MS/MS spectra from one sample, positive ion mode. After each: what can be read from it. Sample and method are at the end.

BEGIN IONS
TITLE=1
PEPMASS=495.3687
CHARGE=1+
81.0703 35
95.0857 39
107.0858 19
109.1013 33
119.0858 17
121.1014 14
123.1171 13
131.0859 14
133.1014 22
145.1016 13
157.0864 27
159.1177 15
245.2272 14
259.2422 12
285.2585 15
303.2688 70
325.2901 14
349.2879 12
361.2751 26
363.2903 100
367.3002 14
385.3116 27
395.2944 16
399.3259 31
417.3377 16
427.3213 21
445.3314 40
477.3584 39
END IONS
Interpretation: C29H51O6+; most likely C29H50O6 as [M+H]+. No structure assigned. Eluted at 11.9 min.
Peaks: 477.3584 C29H49O5+ (H2O lost) | 445.3314 C28H45O4+ (CH6O2 lost) | 427.3213 C28H43O3+ (CH8O3 lost) | 417.3377 C27H45O3+ (C2H6O3 lost) | 399.3259 C27H43O2+ (C2H8O4 lost) | 395.2944 C27H39O2+ | 385.3116 C26H41O2+ | 367.3002 C26H39O+ | 363.2903 C23H39O3+ | 361.2751 C23H37O3+ | 303.2688 C21H35O+ | 285.2585 C21H33+ | 259.2422 C19H31+ | 245.2272 C18H29+ | 159.1177 C12H15+ | 157.0864 C8H13O3+ | 145.1016 C11H13+ | 133.1014 C10H13+ | 131.0859 C10H11+ | 123.1171 C9H15+ | 121.1014 C9H13+ | 119.0858 C9H11+ | 109.1013 C8H13+ | 107.0858 C8H11+ | 95.0857 C7H11+ | 81.0703 C6H9+

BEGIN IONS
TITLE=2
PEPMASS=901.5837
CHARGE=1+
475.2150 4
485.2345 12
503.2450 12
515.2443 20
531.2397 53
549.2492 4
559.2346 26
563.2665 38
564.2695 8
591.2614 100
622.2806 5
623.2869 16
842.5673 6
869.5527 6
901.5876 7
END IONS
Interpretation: C56H77N4O6+; most likely C56H76N4O6 as [M+H]+. No structure assigned. Class: Tetrapyrroles and derivatives. Eluted at 13.0 min.
Peaks: 901.5876 precursor | 623.2869 C36H39N4O6+ | 591.2614 C35H35N4O5+ | 563.2665 C34H35N4O4+ | 559.2346 C34H31N4O4+ | 549.2492 C33H33N4O4+ | 531.2397 C33H31N4O3+

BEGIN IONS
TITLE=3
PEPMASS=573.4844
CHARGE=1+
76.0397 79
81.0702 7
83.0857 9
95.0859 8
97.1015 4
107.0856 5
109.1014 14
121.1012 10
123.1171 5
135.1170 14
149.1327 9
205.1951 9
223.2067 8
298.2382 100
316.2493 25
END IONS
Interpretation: The ion is C32H65N2O6+. Class: Carboxylic acids and derivatives. Eluted at 12.6 min.
Peaks: 316.2493 C17H34NO4+ | 298.2382 C17H32NO3+ | 223.2067 C15H27O+ | 205.1951 C15H25+ | 149.1327 C11H17+ | 135.1170 C10H15+ | 123.1171 C9H15+ | 121.1012 C9H13+ | 109.1014 C8H13+ | 107.0856 C8H11+ | 97.1015 C7H13+ | 95.0859 C7H11+ | 83.0857 C6H11+ | 81.0702 C6H9+ | 76.0397 C2H6NO2+

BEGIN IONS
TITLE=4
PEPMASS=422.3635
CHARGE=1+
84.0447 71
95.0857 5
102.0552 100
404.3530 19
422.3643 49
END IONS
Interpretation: Level 3: related to FA 22:1 amide of threonine, with -H2O (-18.0106 Da). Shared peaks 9, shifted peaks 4. That gives C26H48NO3+. Likely change: water lost: an anhydro form, or an in-source dehydration ion of the same compound. Treat the relationship as a lead only. Eluted at 12.0 min.
Peaks: 422.3643 precursor | 404.3530 C26H46NO2+ (H2O lost) | 102.0552 C4H8NO2+ | 95.0857 C7H11+ | 84.0447 C4H6NO+

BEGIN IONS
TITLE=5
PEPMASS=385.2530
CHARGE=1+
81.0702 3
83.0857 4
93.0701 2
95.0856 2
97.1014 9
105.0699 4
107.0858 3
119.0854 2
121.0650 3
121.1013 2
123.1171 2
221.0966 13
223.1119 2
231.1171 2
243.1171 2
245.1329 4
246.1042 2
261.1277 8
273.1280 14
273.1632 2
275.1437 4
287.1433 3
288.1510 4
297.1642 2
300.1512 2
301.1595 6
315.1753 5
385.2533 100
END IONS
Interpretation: Precursor ion composition C28H33O+; no structure assigned. Eluted at 11.8 min.
Peaks: 385.2533 precursor | 315.1753 C23H23O+ (C5H10 lost) | 301.1595 C22H21O+ (C6H12 lost) | 300.1512 C22H20O+• | 297.1642 C23H21+ (C5H12O lost) | 288.1510 C21H20O+• | 287.1433 C21H19O+ (C7H14 lost) | 275.1437 C20H19O+ | 273.1280 C20H17O+ | 261.1277 C19H17O+ | 246.1042 C18H14O+• | 245.1329 C19H17+ | 243.1171 C19H15+ | 231.1171 C18H15+ | 223.1119 C16H15O+ | 221.0966 C16H13O+ | 123.1171 C9H15+ | 121.1013 C9H13+ | 121.0650 C8H9O+ | 119.0854 C9H11+ | 107.0858 C8H11+ | 105.0699 C8H9+ | 97.1014 C7H13+ | 95.0856 C7H11+ | 93.0701 C7H9+ | 83.0857 C6H11+ | 81.0702 C6H9+

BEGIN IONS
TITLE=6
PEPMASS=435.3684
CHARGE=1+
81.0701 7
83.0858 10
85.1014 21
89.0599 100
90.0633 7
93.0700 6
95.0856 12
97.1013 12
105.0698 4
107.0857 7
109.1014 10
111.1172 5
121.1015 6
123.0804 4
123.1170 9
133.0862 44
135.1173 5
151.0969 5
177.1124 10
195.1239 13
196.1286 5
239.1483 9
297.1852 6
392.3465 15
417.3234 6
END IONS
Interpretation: C24H51O6+; most likely C24H50O6 as [M+H]+. No structure assigned. Class: Organooxygen compounds. Eluted at 11.4 min.
Peaks: 195.1239 C8H19O5+ | 151.0969 C6H15O4+ | 135.1173 C10H15+ | 123.1170 C9H15+ | 123.0804 C8H11O+ | 121.1015 C9H13+ | 111.1172 C8H15+ | 109.1014 C8H13+ | 107.0857 C8H11+ | 105.0698 C8H9+ | 97.1013 C7H13+ | 95.0856 C7H11+ | 93.0700 C7H9+ | 85.1014 C6H13+ | 83.0858 C6H11+ | 81.0701 C6H9+
Candidates for C24H50O6 [M+H]+, with the chance of each: CCCCCCCCCCCCCCOCCOCCOCCOCCOCCO, p=0.52 | other, p=0.48

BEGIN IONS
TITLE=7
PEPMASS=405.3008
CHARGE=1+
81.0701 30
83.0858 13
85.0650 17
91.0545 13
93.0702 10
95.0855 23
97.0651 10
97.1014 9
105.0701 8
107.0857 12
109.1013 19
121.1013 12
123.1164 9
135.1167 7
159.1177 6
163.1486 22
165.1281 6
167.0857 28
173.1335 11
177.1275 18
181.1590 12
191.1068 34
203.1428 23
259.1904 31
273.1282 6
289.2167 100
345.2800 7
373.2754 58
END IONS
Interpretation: The ion is C25H41O4+. Eluted at 11.9 min.
Peaks: 373.2754 C24H37O3+ (CH4O lost) | 345.2800 C23H37O2+ (C2H4O2 lost) | 289.2167 C19H29O2+ | 259.1904 C14H27O4+ | 203.1428 C14H19O+ | 191.1068 C12H15O2+ | 181.1590 C12H21O+ | 177.1275 C12H17O+ | 173.1335 C13H17+ | 167.0857 C13H11+ | 165.1281 C11H17O+ | 163.1486 C12H19+ | 159.1177 C12H15+ | 135.1167 C10H15+ | 123.1164 C9H15+ | 121.1013 C9H13+ | 109.1013 C8H13+ | 107.0857 C8H11+ | 105.0701 C8H9+ | 97.1014 C7H13+ | 97.0651 C6H9O+ | 95.0855 C7H11+ | 93.0702 C7H9+ | 91.0545 C7H7+ | 85.0650 C5H9O+ | 83.0858 C6H11+ | 81.0701 C6H9+

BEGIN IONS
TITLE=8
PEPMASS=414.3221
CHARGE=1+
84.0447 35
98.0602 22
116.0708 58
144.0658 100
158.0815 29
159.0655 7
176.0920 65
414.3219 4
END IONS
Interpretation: C23H44NO5+; most likely C23H43NO5 as [M+H]+. No structure assigned. Class: Carboxylic acids and derivatives. Eluted at 11.3 min.
Peaks: 414.3219 precursor | 176.0920 C7H14NO4+ | 159.0655 C7H11O4+ | 158.0815 C7H12NO3+ | 144.0658 C6H10NO3+ | 116.0708 C5H10NO2+ | 98.0602 C5H8NO+ | 84.0447 C4H6NO+
Candidates for C23H43NO5 [M+H]+, with the chance of each: dimethyl 2-(hexadecanoylamino)pentanedioate, CCCCCCCCCCCCCCCC(=O)NC(CCC(=O)OC)C(=O)OC, p=0.30 | other, p=0.70

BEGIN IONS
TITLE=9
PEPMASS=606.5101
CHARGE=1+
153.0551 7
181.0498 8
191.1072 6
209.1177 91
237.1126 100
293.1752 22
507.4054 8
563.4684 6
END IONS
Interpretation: Ion formula probably C37H68NO5+. Eluted at 12.1 min.
Peaks: 563.4684 C35H63O5+ (C2H5N lost) | 507.4054 C31H55O5+ (C6H13N lost) | 293.1752 C17H25O4+ | 237.1126 C13H17O4+ | 209.1177 C12H17O3+ | 191.1072 C12H15O2+ | 181.0498 C9H9O4+ | 153.0551 C8H9O3+

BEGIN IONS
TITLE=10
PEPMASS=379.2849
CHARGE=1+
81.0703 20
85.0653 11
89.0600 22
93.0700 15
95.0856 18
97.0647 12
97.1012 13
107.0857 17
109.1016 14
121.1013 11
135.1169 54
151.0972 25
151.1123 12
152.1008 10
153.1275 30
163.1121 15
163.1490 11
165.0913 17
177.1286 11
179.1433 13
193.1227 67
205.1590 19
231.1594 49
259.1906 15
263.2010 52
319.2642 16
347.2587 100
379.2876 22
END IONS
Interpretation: The ion is C23H39O4+. Eluted at 11.6 min.
Peaks: 379.2876 precursor | 347.2587 C22H35O3+ (CH4O lost) | 319.2642 C21H35O2+ (C2H4O2 lost) | 263.2010 C17H27O2+ | 259.1906 C14H27O4+ | 231.1594 C12H23O4+ | 205.1590 C14H21O+ | 193.1227 C12H17O2+ | 179.1433 C12H19O+ | 177.1286 C12H17O+ | 165.0913 C10H13O2+ | 163.1490 C12H19+ | 163.1121 C11H15O+ | 153.1275 C10H17O+ | 151.1123 C10H15O+ | 151.0972 C6H15O4+ | 135.1169 C10H15+ | 121.1013 C9H13+ | 109.1016 C8H13+ | 107.0857 C8H11+ | 97.1012 C7H13+ | 97.0647 C6H9O+ | 95.0856 C7H11+ | 93.0700 C7H9+ | 85.0653 C5H9O+ | 81.0703 C6H9+

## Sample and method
Source given for the study: environmental samples
Acquired on: Q Exactive
Material: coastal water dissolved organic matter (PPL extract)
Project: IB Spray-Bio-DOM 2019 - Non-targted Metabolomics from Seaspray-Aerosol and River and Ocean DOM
